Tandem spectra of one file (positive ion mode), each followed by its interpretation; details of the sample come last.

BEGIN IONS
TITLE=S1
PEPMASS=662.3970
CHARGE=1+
662.3971 999 precursor
550.3164 9
549.3137 57 C27H46N2NaO8+
535.2968 9 C26H44N2NaO8+
477.2538 7
449.2608 24 C22H38N2NaO6+
435.2466 5
354.1880 18 C16H29NNaO6+
350.1924 19
337.1805 14
336.1773 138 C16H27NNaO5+
322.1625 7 C15H25NNaO5+
308.1454 6
236.1254 11 C11H19NNaO3+
218.1147 33 C11H17NNaO2+
196.1332 17 C11H18NO2+
184.0732 10 C10H11NNaO+
136.0615 12
107.0489 7 C7H7O+
87.0440 8 C4H7O2+
86.0961 8 C5H12N+
END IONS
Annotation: C33H57N3NaO9+; most likely C33H57N3O9 as [M+Na]+. No structure assigned. Likely class: Peptidomimetics. Elutes at 7.4 min.
Structure candidates for C33H57N3O9 [M+Na]+, most likely first: Enniatin B, CC(C)C1OC(=O)C(C(C)C)N(C)C(=O)C(C(C)C)OC(=O)C(C(C)C)N(C)C(=O)C(C(C)C)OC(=O)C(C(C)C)N(C)C1=O (0.30); CCC(C)C1OC(=O)C(C(C)C)N(C)C(=O)C(C(C)C)OC(=O)C(C(C)C)N(C)C(=O)C(C(C)C)OC(=O)C(C(C)C)NC1=O (0.07); CCC(C)C1OC(=O)C(C(C)C)N(C)C(=O)C(C(C)C)OC(=O)C(C(C)C)NC(=O)C(C(C)C)OC(=O)C(C(C)C)N(C)C1=O (0.07); CCC(C)C1OC(=O)C(C(C)C)N(C)C(=O)C(C(C)C)OC(=O)C(C(C)C)N(C)C(=O)C(C(C)C)OC(=O)C(CC)N(C)C1=O (in silico) (0.03); other (0.53)

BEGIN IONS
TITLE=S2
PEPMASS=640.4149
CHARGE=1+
640.4183 39 precursor
527.3322 75 C27H47N2O8+
427.2792 56 C22H39N2O6+
314.1956 147 C16H28NO5+
228.1591 65
215.1468 32
214.1434 606 C11H20NO3+
210.1485 135
200.1642 28
197.1364 53
196.1329 999 C11H18NO2+
186.1486 245 C10H20NO2+
186.1128 29
168.1379 23 C10H18NO+
168.1015 27
100.1119 67
86.0963 462 C5H12N+
END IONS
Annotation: Level 2: Enniatin B | C33H57N3O9 | [M+H]+ | CC(C)C1OC(=O)C(C(C)C)N(C)C(=O)C(C(C)C)OC(=O)C(C(C)C)N(C)C(=O)C(C(C)C)OC(=O)C(C(C)C)N(C)C1=O. Elutes at 7.4 min.

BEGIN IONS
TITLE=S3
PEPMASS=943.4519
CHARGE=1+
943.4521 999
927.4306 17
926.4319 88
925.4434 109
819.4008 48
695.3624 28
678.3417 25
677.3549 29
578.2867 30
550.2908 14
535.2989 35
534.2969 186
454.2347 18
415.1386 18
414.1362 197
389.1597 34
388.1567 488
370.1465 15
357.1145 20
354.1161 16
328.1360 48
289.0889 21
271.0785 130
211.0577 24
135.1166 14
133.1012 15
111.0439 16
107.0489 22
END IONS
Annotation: No annotation. Elutes at 7.4 min.

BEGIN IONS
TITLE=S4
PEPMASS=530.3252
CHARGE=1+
530.3242 612 precursor
513.3051 70
512.3160 178 C34H42NO3+
469.3089 114 C33H41O2+
462.2634 57 C29H36NO4+
444.2524 185 C29H34NO3+
396.2156 129 C24H30NO4+
379.1886 110 C24H27O4+
362.2595 103 C26H34O+•
323.2361 86 C23H31O+
311.2363 288 C22H31O+
281.2256 76 C21H29+
255.1739 162 C18H23O+
229.1947 338 C17H25+
227.1790 53 C17H23+
216.0651 141 C12H10NO3+
187.1114 55 C13H15O+
175.1479 95 C13H19+
173.1322 84 C13H17+
161.1322 56 C12H17+
147.1166 106 C11H15+
135.1166 999 C10H15+
133.1010 138 C10H13+
119.0853 144 C9H11+
109.1011 79 C8H13+
107.0853 100 C8H11+
107.0490 469 C7H7O+
95.0854 63 C7H11+
END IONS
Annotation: C34H44NO4+; most likely C34H43NO4 as [M+H]+. No structure assigned. Elutes at 7.4 min.

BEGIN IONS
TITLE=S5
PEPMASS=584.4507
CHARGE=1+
584.4498 458 precursor
543.2914 23
366.3360 40 C23H44NO2+
341.3236 109
340.3203 999 C21H42NO2+
300.2891 26
284.2661 39
283.2626 419 C18H35O2+
145.0493 112 C6H9O4+
128.1068 23
123.1166 280 C9H15+
107.0490 26
102.0912 278 C5H12NO+
101.0233 31
95.0855 28
84.0807 52 C5H10N+
81.0698 108 C6H9+
67.0543 23
62.0602 40 C2H8NO+
END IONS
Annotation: C33H62NO7+; most likely C33H61NO7 as [M+H]+. No structure assigned. Likely class: Fatty Acyls. Elutes at 7.5 min.
Structure candidates for C33H61NO7 [M+H]+, most likely first: CCCCCCCCCCCCCCCC(=O)OCCN1C(C)(C)CC(OC(=O)CCC(=O)OCCO)CC1(C)C (in silico) (0.19); other (0.81)

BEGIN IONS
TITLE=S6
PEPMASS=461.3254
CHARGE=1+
461.3263 131 precursor
445.2366 315
443.3152 263 C28H43O4+
425.3045 512 C28H41O3+
407.2936 150 C28H39O2+
365.2829 423 C26H37O+
301.1790 169 C19H25O3+
291.1123 259
273.1844 152 C18H25O2+
255.1739 750 C18H23O+
241.1582 159 C17H21O+
229.1946 204 C17H25+
227.1790 246 C17H23+
171.1165 135 C13H15+
159.0802 238 C11H11O+
147.1165 158 C11H15+
145.0645 208 C10H9O+
143.0701 389 C7H11O3+
125.1322 199 C9H17+
119.0854 168 C9H11+
109.1010 172 C8H13+
107.0853 142 C8H11+
107.0490 582 C7H7O+
95.0854 172 C7H11+
83.0854 317 C6H11+
81.0698 184 C6H9+
69.0699 999 C5H9+
57.0701 207 C4H9+
END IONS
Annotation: Ion formula C28H45O5+; adduct and structure open. Elutes at 7.5 min.

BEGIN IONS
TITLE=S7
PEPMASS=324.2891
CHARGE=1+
324.2896 169 precursor
307.2622 42 C20H35O2+
306.2790 40 C20H36NO+
245.2261 22
133.1011 22
123.1167 28
121.1009 23
109.1011 61 C8H13+
107.0854 24
97.1011 25
95.0854 113 C7H11+
93.0698 28
83.0854 34
81.0698 97 C6H9+
69.0699 50 C5H9+
67.0543 65 C5H7+
62.0602 999 C2H8NO+
55.0545 20
END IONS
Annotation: [M+H]+ of NAE 18:2, C20H37NO2. Elutes at 7.5 min.

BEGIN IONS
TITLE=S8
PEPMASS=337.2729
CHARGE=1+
337.2729 999 precursor
263.2367 67 C18H31O+
163.1478 38 C12H19+
161.1322 52 C12H17+
149.1323 43 C11H17+
147.1165 62 C11H15+
137.1323 52 C10H17+
135.1166 62 C10H15+
133.1010 88 C10H13+
123.1166 130 C9H15+
121.1010 106
119.0853 72 C9H11+
109.1010 251 C8H13+
107.0853 110 C8H11+
105.0697 62 C8H9+
97.1010 150 C7H13+
97.0647 47 C6H9O+
95.0854 531 C7H11+
93.0697 145 C7H9+
91.0541 68 C7H7+
83.0854 257 C6H11+
81.0698 582 C6H9+
79.0541 93 C6H7+
69.0699 360 C5H9+
67.0542 424 C5H7+
57.0701 58 C4H9+
57.0337 171 C3H5O+
55.0545 196 C4H7+
END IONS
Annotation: Ion formula C21H37O3+; adduct and structure open. Possibly formed in the source. Elutes at 7.5 min.

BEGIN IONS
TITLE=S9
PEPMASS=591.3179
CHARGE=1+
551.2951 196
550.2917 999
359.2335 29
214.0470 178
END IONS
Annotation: Unassigned. Elutes at 7.5 min.

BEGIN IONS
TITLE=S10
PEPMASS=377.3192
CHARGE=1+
377.3177 713 precursor
293.2257 85 C22H29+
253.1945 112 C19H25+
252.1844 175
251.1777 241
250.1674 168
249.1633 76 C19H21+
223.1476 50 C17H19+
211.1480 63 C16H19+
209.1318 49 C16H17+
199.1481 54 C15H19+
197.1325 60 C15H17+
183.1166 86 C14H15+
171.1164 49 C13H15+
159.1166 105 C12H15+
158.1042 43
157.1008 211 C12H13+
125.1323 112 C9H17+
121.1009 45
109.1010 79 C8H13+
107.0852 64 C8H11+
95.0854 76 C7H11+
83.0854 281 C6H11+
81.0698 166 C6H9+
70.0732 84
69.0699 999 C5H9+
67.0543 45 C5H7+
57.0701 195 C4H9+
END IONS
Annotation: Ion formula C28H41+; adduct and structure open. Likely class: Steroids and steroid derivatives. Elutes at 7.5 min.

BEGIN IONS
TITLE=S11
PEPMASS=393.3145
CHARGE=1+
393.3140 760 precursor
376.3070 134
375.3036 737 C28H39+
291.2104 141 C22H27+
267.1735 251 C19H23O+
251.1788 235 C19H23+
250.1693 150
249.1633 409 C19H21+
225.1635 188 C17H21+
213.1632 236 C16H21+
209.1322 150 C16H17+
182.1173 853
175.1115 158 C12H15O+
170.1171 107
157.1008 195 C12H13+
150.0263 165
149.0231 296
147.1167 102 C11H15+
143.0851 176 C11H11+
125.1323 102 C9H17+
109.1010 172 C8H13+
107.0854 109 C8H11+
95.0854 178 C7H11+
83.0854 393 C6H11+
81.0698 149 C6H9+
71.0855 159 C5H11+
69.0698 999 C5H9+
57.0701 300 C4H9+
END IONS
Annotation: Ion formula C28H41O+; adduct and structure open. Likely class: Steroids and steroid derivatives. Elutes at 7.5 min.

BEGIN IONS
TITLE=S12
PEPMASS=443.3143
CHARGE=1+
443.3166 89 precursor
425.3040 87 C28H41O3+
222.1201 79
221.1167 937 C13H17O3+
213.1633 100 C16H21+
207.1375 155 C13H19O2+
205.1582 68 C14H21O+
203.1061 57 C13H15O2+
189.1270 75 C13H17O+
157.1007 102 C12H13+
154.0940 60
153.0906 999 C9H13O2+
147.1165 291 C11H15+
135.0801 423 C9H11O+
133.1009 69 C10H13+
123.1165 59 C9H15+
121.1009 53
119.0853 83 C9H11+
109.1010 72 C8H13+
107.0853 144 C8H11+
105.0697 87 C8H9+
97.0646 53 C6H9O+
95.0853 85 C7H11+
93.0697 369 C7H9+
83.0853 135 C6H11+
81.0697 92 C6H9+
69.0698 372 C5H9+
57.0701 62 C4H9+
END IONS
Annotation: Best ion formula, uncertain: C28H43O4+. Elutes at 7.6 min.

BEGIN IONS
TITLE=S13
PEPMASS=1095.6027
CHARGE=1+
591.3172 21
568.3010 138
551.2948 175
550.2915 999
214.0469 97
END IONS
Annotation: No annotation. Elutes at 7.6 min.

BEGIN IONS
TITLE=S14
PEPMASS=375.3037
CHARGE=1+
375.3035 999 precursor
305.2260 26 C23H29+
291.2101 30 C22H27+
251.1786 186 C19H23+
250.1705 191 C19H22+•
249.1633 310 C19H21+
235.1474 79 C18H19+
234.1392 22
223.1477 77 C17H19+
221.1321 32 C17H17+
211.1478 40 C16H19+
209.1320 83 C16H17+
207.1164 26 C16H15+
197.1330 32 C15H17+
195.1166 54 C15H15+
157.1009 144 C12H13+
155.0852 25 C12H11+
125.1323 36 C9H17+
123.1165 22 C9H15+
109.1010 32 C8H13+
107.0853 24 C8H11+
95.0853 49 C7H11+
83.0853 147 C6H11+
81.0698 48 C6H9+
69.0698 539 C5H9+
67.0542 28 C5H7+
57.0701 87 C4H9+
55.0545 32 C4H7+
END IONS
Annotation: Ion formula C28H39+; adduct and structure open. Elutes at 7.6 min.

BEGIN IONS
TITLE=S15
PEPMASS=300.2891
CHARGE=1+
300.2891 216 precursor
283.2622 108 C18H35O2+
283.1688 25
282.2788 47 C18H36NO+
259.0595 79
255.1737 27
243.1383 24
223.0960 349
181.0856 73
109.1010 29
95.0853 52 C7H11+
85.1011 34
83.0854 30
81.0697 33
71.0855 59 C5H11+
69.0698 23
62.0602 999 C2H8NO+
57.0701 69 C4H9+
END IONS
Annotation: Lipid: NAE 16:0 (C18H37NO2, [M+H]+). Elutes at 7.6 min.

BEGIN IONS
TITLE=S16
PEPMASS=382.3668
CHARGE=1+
382.3668 739 precursor
351.1118 112
340.1899 42
338.2106 67
323.1170 92
314.1745 88
302.1737 57
301.2926 83
300.2889 663 C18H38NO2+
296.1635 43
284.2658 100
283.2624 902 C18H35O2+
270.1482 41
249.0653 93
239.1790 74
199.1476 39
173.1320 40
168.1012 34
134.0962 55 C9H12N+
126.1274 44 C8H16N+
107.0490 55 C7H7O+
98.0235 41
95.0853 47 C7H11+
83.0853 192 C6H11+
81.0698 61 C6H9+
62.0601 999 C2H8NO+
57.0700 36
55.0545 163 C4H7+
END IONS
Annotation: NAE 22:1, C24H47NO2, [M+H]+; N-acylethanolamine by its class-specific fragments. Elutes at 7.7 min.

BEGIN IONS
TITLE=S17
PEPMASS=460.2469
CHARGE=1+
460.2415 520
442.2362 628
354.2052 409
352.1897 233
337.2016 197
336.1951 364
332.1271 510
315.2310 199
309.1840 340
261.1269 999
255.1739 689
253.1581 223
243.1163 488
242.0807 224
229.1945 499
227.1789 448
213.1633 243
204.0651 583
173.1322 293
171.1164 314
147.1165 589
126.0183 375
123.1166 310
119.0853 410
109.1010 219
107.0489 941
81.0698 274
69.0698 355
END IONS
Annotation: Unassigned. Elutes at 7.7 min.

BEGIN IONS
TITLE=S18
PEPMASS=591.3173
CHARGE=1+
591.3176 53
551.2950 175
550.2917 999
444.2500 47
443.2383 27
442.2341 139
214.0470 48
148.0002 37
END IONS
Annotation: No confident match or formula. Elutes at 7.7 min.

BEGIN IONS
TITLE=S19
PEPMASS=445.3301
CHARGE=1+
445.3303 310 precursor
428.3232 186
427.3196 982 C28H43O3+
410.3122 67
409.3093 325 C28H41O2+
385.3091 129 C26H41O2+
381.3141 110 C27H41O+
285.1841 114 C19H25O2+
283.1686 120
189.0907 114 C12H13O2+
161.1320 92 C12H17+
149.1321 88 C11H17+
147.1165 77 C11H15+
145.1009 84 C11H13+
133.1009 100 C10H13+
125.1322 178 C9H17+
121.1009 67
109.1010 84 C8H13+
107.0853 112 C8H11+
107.0489 110 C7H7O+
105.0697 71 C8H9+
95.0853 108 C7H11+
93.0697 69 C7H9+
83.0853 318 C6H11+
81.0697 90 C6H9+
81.0334 136 C5H5O+
69.0698 999 C5H9+
57.0701 202 C4H9+
END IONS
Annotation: Ion formula C28H45O4+; adduct and structure open. Elutes at 7.7 min.

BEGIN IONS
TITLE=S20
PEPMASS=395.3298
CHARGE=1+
395.3291 262 precursor
377.3194 124 C28H41+
311.2361 87 C22H31O+
307.2410 40 C23H31+
293.2255 75 C22H29+
271.2050 37
269.1889 67 C19H25O+
253.1944 86 C19H25+
251.1789 127 C19H23+
237.1632 37
213.1632 66 C16H21+
211.1476 88 C16H19+
199.1478 71 C15H19+
197.1321 42 C15H17+
189.1270 37
185.1321 43 C14H17+
159.1165 39
157.1008 43 C12H13+
125.1322 149 C9H17+
109.1009 57 C8H13+
107.0853 34
95.0854 53 C7H11+
83.0853 308 C6H11+
81.0698 75 C6H9+
69.0698 999 C5H9+
67.0542 42 C5H7+
57.0701 190 C4H9+
55.0544 40 C4H7+
END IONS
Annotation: Ion formula C28H43O+; adduct and structure open. Elutes at 7.8 min.

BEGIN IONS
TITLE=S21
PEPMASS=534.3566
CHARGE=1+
534.3611 94 precursor
516.3464 258 C34H46NO3+
424.2470 115 C26H34NO4+
367.2619 110 C25H35O2+
325.2512 143 C23H33O+
321.2574 99 C24H33+
307.2411 388 C23H31+
284.2450 93
283.2414 999 C21H31+
227.1790 198 C17H23+
213.1634 366 C16H21+
201.1636 88 C15H21+
194.0808 84 C10H12NO3+
187.1479 160 C14H19+
173.1323 112 C13H17+
168.1015 502 C9H14NO2+
161.1321 125 C12H17+
157.1009 130 C12H13+
150.0911 91 C9H12NO+
149.1322 85 C11H17+
133.1010 96 C10H13+
133.0645 148 C9H9O+
121.1010 96
119.0854 84 C9H11+
109.1010 181 C8H13+
107.0854 99 C8H11+
107.0489 999 C7H7O+
95.0852 89 C7H11+
END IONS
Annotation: Level 4: C34H48NO4+. Elutes at 7.8 min.

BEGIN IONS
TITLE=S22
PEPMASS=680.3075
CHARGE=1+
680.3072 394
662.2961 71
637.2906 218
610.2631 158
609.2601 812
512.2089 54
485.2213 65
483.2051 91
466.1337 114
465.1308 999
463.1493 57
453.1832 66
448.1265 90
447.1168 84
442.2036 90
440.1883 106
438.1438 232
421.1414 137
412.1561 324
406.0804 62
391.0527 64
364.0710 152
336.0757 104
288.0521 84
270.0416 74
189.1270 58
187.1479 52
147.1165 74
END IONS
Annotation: Unknown. Elutes at 7.8 min.

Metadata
Source: Alternaria
Mass spectrometer: Q Exactive
Method: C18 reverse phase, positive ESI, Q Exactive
Time: 3 weeks
Material: fungal culture extract
Extract: ethyl acetate
Dataset: Chemical and Genetic Fungal Diversity
Tags: LCMS, ALTERNARIA
